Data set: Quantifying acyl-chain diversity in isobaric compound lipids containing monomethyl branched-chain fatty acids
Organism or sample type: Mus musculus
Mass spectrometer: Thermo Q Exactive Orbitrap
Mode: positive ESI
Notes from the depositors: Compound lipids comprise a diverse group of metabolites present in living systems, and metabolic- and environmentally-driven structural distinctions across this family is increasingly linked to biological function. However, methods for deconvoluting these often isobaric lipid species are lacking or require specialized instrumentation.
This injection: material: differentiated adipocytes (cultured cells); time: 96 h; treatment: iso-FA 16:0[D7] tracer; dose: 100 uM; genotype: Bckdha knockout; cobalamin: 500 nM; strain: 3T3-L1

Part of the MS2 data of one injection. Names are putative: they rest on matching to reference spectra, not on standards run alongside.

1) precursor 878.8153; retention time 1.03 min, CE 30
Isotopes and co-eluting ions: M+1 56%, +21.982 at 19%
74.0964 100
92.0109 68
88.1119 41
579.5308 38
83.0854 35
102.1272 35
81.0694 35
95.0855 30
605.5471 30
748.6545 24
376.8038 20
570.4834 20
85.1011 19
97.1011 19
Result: Fragment formulas: 605.5471 C39H73O4+, 95.0855 C7H11+, 83.0854 C6H11+, 81.0694 C6H9+. Ion formula C55H108NO6+; adduct and structure open. Likely class: Glycerolipids. (p = 1.00)

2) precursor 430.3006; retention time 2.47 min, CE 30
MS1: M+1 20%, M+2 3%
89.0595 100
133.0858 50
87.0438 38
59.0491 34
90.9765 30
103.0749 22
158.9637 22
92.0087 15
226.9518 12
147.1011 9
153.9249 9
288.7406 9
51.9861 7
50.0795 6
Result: Fragments: 147.1011 C7H15O3+, 133.0858 C6H13O3+, 103.0749 C5H11O2+, 89.0595 C4H9O2+, 87.0438 C4H7O2+, 59.0491 C3H7O+. C19H44NO9+; most likely C19H40O9 as [M+NH4]+. No structure assigned. Likely class: Organooxygen compounds. (p = 0.94)

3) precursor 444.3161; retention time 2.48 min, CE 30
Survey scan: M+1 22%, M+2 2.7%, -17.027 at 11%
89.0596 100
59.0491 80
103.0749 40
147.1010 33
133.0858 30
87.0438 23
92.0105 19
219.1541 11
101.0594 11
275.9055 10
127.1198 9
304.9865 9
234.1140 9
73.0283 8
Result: Assigned ions: 103.0749 C5H11O2+, 89.0596 C4H9O2+, 59.0491 C3H7O+. C20H46NO9+; most likely C20H42O9 as [M+NH4]+. No structure assigned. Likely class: Organooxygen compounds. (p = 0.96)

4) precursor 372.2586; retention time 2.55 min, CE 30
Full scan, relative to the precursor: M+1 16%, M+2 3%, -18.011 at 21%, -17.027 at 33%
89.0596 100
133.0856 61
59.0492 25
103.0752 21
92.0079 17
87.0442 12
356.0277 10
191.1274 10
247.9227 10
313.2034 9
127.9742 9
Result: C16H38NO8+; most likely C16H34O8 as [M+NH4]+. No structure assigned. Likely class: Organooxygen compounds. (p = 0.95).
Structure candidates for C16H34O8 [M+NH4]+, most likely first: 0.08 COCCOCCOCCOCCOCCOCCOCCOC; 0.06 CC(O)COC(C)COCCOCCOCCOCCOCCO (in silico); 0.04 OCCCOCCOCCOCCOCCOCCOCCCO; 0.82 something else

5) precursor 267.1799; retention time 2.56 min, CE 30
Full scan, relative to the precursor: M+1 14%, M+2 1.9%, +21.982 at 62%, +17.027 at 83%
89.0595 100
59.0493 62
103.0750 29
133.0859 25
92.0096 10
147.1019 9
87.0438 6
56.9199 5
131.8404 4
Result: Main product ions: 133.0859 C6H13O3+, 103.0750 C5H11O2+, 89.0595 C4H9O2+, 59.0493 C3H7O+. C12H27O6+; most likely C12H26O6 as [M+H]+. No structure assigned. Likely class: Organooxygen compounds. (p = 0.99).
Structure candidates for C12H26O6 [M+H]+, most likely first: 0.08 CC(O)COCCOCCOCCOCC(C)O; 0.05 CC(CO)OCCOCCOCCOC(C)CO; 0.05 OCCCOCCOCCOCCOCCCO; 0.04 CC(CO)OCC(C)OCCOCCOCCO (in silico); 0.03 CC(O)COC(C)COCCOCCOCCO (in silico); 0.75 something else

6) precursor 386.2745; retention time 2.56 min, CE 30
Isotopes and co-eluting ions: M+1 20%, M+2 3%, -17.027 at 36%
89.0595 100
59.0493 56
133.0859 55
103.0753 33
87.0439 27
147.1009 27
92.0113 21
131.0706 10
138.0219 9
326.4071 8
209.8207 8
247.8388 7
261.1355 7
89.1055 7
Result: Fragments: 133.0859 C6H13O3+, 103.0753 C5H11O2+, 89.0595 C4H9O2+, 59.0493 C3H7O+. C17H40NO8+; most likely C17H36O8 as [M+NH4]+. No structure assigned. Likely class: Organooxygen compounds. (p = 0.95)

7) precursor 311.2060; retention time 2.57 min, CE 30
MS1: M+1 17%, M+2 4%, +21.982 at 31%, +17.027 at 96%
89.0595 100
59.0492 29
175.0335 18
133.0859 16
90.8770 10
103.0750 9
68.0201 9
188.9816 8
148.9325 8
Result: Main product ions: 133.0859 C6H13O3+, 89.0595 C4H9O2+, 59.0492 C3H7O+. C14H31O7+; most likely C14H30O7 as [M+H]+. No structure assigned. Likely class: Organooxygen compounds. (p = 0.94).
Structure candidates for C14H30O7 [M+H]+, most likely first: 0.08 CC(O)COC(C)COCCOCCOCCOCCO (in silico); 0.07 CC(CO)OCC(C)OCCOCCOCCOCCO (in silico); 0.03 CC(O)COCCOCCOCCOCCOCC(C)O (in silico); 0.82 something else

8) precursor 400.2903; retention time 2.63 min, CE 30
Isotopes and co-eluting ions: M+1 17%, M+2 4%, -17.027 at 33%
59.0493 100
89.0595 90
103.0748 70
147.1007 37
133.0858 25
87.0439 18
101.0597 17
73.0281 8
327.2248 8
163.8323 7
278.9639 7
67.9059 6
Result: Peaks explained: 147.1007 C7H15O3+, 133.0858 C6H13O3+, 103.0748 C5H11O2+, 89.0595 C4H9O2+, 87.0439 C4H7O2+, 59.0493 C3H7O+. C18H42NO8+; most likely C18H38O8 as [M+NH4]+. No structure assigned. (p = 0.98)

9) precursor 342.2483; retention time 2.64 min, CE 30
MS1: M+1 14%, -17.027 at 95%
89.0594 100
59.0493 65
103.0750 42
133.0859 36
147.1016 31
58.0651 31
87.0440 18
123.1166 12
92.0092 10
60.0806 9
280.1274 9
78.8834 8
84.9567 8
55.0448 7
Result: Assigned ions: 147.1016 C7H15O3+, 133.0859 C6H13O3+, 103.0750 C5H11O2+, 89.0594 C4H9O2+, 87.0440 C4H7O2+, 59.0493 C3H7O+. Ion formula C15H36NO7+; adduct and structure open. (p = 0.98)

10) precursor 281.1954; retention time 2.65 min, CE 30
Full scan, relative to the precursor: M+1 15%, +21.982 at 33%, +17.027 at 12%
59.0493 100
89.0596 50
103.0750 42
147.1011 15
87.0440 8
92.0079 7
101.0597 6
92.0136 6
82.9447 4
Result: Assigned ions: 89.0596 C4H9O2+, 59.0493 C3H7O+. C13H29O6+; most likely C13H28O6 as [M+H]+. No structure assigned. Likely class: Organooxygen compounds. (p = 0.99)

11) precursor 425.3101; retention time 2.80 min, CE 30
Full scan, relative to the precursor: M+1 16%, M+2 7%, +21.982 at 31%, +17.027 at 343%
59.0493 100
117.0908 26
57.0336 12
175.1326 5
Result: Assigned ions: 175.1326 C9H19O3+, 117.0908 C6H13O2+, 59.0493 C3H7O+, 57.0336 C3H5O+. Neutral formula C21H44O8 ([M+H]+); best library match PPG (7), SMILES CC(O)COC(C)COC(C)COC(C)COC(C)COC(C)COC(C)CO. No standard was run, so an isomer is possible.

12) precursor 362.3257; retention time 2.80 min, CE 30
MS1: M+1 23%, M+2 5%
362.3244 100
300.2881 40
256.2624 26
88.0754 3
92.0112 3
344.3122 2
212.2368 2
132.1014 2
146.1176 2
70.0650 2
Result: Assigned ions: 300.2881 C18H38NO2+, 256.2624 C16H34NO+, 88.0754 C4H10NO+. Ion formula C20H44NO4+; adduct and structure open. Likely class: Organonitrogen compounds. (p = 1.00)

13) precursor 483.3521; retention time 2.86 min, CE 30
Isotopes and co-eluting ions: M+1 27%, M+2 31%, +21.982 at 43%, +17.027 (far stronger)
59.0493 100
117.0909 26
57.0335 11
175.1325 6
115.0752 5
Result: Assigned ions: 117.0909 C6H13O2+, 59.0493 C3H7O+. C24H50O9, seen as [M+H]+. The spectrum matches PPG (8), CC(O)COC(C)COC(C)COC(C)COC(C)COC(C)COC(C)COC(C)CO (MSI level 2). (Organooxygen compounds)

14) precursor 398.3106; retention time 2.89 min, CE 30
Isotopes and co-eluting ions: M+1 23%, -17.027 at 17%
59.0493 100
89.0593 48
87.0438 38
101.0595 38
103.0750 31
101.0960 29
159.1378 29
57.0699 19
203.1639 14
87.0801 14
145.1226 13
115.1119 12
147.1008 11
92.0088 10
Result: Main product ions: 103.0750 C5H11O2+, 101.0960 C6H13O+, 101.0595 C5H9O2+, 89.0593 C4H9O2+, 87.0438 C4H7O2+, 59.0493 C3H7O+. C19H44NO7+; most likely C19H40O7 as [M+NH4]+. No structure assigned. Likely class: Organooxygen compounds. (p = 0.96).
Structure candidates for C19H40O7 [M+NH4]+, most likely first: 0.11 CCCCOCCOCCOCCOCCOCCOCCOCCC; 0.89 something else

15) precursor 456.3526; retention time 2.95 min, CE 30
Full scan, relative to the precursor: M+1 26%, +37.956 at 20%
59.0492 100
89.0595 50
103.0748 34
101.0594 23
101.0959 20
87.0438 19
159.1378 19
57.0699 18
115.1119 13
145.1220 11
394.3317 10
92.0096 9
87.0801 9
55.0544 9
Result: Peaks explained: 103.0748 C5H11O2+, 101.0959 C6H13O+, 101.0594 C5H9O2+, 89.0595 C4H9O2+, 87.0438 C4H7O2+, 59.0492 C3H7O+. C22H50NO8+; most likely C22H46O8 as [M+NH4]+. No structure assigned. Likely class: Organooxygen compounds. (p = 0.94)

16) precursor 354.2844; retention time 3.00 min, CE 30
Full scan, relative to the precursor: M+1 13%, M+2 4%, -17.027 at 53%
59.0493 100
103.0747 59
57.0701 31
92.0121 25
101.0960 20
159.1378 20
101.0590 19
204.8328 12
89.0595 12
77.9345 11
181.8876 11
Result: Assigned ions: 103.0747 C5H11O2+, 59.0493 C3H7O+. C17H40NO6+; most likely C17H36O6 as [M+NH4]+. No structure assigned. Likely class: Organooxygen compounds. (p = 0.92)

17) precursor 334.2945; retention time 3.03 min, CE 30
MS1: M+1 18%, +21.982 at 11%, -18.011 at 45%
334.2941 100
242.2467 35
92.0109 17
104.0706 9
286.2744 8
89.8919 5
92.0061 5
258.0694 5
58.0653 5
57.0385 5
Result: Ion formula C18H40NO4+; adduct and structure open. Likely class: Organonitrogen compounds. (p = 0.96).
Structure candidates, most likely first: 0.10 CCCCCCCCCCCC[N+](CO)(CCO)CC(O)CO as [M]+ (in silico); 0.08 3-[2,3-dihydroxypropyl(dodecyl)amino]propane-1,2-diol, CCCCCCCCCCCCN(CC(O)CO)CC(O)CO as [M+H]+; 0.03 CCCCCCCCCCCC[N+](CO)(CO)CCOCCO as [M]+ (in silico); 0.79 something else

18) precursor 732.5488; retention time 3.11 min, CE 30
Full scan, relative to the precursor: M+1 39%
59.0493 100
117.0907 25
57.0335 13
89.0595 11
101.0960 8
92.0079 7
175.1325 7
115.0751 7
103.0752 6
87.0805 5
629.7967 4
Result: Main product ions: 117.0907 C6H13O2+, 89.0595 C4H9O2+, 59.0493 C3H7O+, 57.0335 C3H5O+. PPG (12), CC(O)COC(C)COC(C)COC(C)COC(C)COC(C)COC(C)COC(C)COC(C)COC(C)COC(C)COC(C)CO; C36H74O13, [M+NH4]+. No standard was run. Likely class: Organooxygen compounds. (p = 0.92).
Structure candidates for C36H74O13 [M+NH4]+, most likely first: 0.92 PPG (12), CC(O)COC(C)COC(C)COC(C)COC(C)COC(C)COC(C)COC(C)COC(C)COC(C)COC(C)COC(C)CO; 0.08 something else

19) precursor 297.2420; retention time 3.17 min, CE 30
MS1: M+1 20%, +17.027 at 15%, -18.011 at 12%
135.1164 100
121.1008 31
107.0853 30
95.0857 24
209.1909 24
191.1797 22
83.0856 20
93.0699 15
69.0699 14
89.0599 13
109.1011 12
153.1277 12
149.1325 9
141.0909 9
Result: Ion formula C18H33O3+; adduct and structure open. (p = 1.00)

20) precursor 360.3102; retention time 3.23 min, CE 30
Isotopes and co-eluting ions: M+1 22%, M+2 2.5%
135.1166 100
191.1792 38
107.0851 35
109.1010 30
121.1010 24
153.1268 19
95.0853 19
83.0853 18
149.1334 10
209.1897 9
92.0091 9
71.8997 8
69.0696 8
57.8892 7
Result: Assigned ions: 191.1792 C14H23+, 135.1166 C10H15+, 107.0851 C8H11+. Tentative composition C20H42NO4+. (p = 0.58)

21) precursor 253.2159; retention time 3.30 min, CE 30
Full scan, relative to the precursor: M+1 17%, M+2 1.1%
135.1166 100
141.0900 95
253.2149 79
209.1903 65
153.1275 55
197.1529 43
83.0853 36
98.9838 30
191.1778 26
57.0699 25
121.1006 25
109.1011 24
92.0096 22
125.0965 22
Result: Fragments: 141.0900 C8H13O2+, 135.1166 C10H15+. Ion formula C16H29O2+; adduct and structure open. (p = 0.99)

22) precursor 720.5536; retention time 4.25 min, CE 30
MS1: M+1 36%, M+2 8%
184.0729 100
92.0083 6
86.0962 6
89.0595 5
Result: [M+H]+ of PC 31:0, C39H78NO8P (rule-based lipid annotation).

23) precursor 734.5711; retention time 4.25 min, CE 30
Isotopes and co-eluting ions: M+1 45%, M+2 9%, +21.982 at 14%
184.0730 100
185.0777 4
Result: phosphatidylcholine; PC 32:0; C40H80NO8P; [M+H]+. Only the total of carbons and double bonds is known.

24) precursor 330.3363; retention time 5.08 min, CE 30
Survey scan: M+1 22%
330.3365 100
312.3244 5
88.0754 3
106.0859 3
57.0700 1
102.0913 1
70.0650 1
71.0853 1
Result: Main product ions: 312.3244 C20H42NO+, 71.0853 C5H11+, 57.0700 C4H9+. Ion formula C20H44NO2+; adduct and structure open. (p = 1.00)

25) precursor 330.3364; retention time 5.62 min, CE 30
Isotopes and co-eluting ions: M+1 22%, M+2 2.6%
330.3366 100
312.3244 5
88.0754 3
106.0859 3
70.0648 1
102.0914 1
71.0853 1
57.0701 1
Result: Fragment formulas: 312.3244 C20H42NO+, 71.0853 C5H11+, 57.0701 C4H9+. Ion formula C20H44NO2+; adduct and structure open. (p = 1.00)

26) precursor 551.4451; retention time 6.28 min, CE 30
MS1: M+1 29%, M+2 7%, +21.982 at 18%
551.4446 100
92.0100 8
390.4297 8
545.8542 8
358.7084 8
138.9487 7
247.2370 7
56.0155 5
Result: Unassigned.

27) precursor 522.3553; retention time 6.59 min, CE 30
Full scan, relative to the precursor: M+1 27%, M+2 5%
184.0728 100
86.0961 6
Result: Fragments: 184.0728 C5H15NO4P+, 86.0961 C5H12N+. Ion formula C26H53NO7P+; adduct and structure open. Likely class: Glycerophospholipids. (p = 1.00)

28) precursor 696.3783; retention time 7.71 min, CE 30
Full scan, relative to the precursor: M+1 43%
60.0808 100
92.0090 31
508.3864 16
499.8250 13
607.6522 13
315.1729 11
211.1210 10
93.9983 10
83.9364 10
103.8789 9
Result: Unassigned.

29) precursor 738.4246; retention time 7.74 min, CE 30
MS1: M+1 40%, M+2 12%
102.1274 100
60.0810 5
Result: No annotation.

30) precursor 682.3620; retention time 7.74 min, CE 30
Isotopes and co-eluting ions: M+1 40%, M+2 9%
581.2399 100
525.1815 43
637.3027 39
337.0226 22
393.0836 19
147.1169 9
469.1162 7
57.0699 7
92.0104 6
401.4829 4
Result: No annotation.
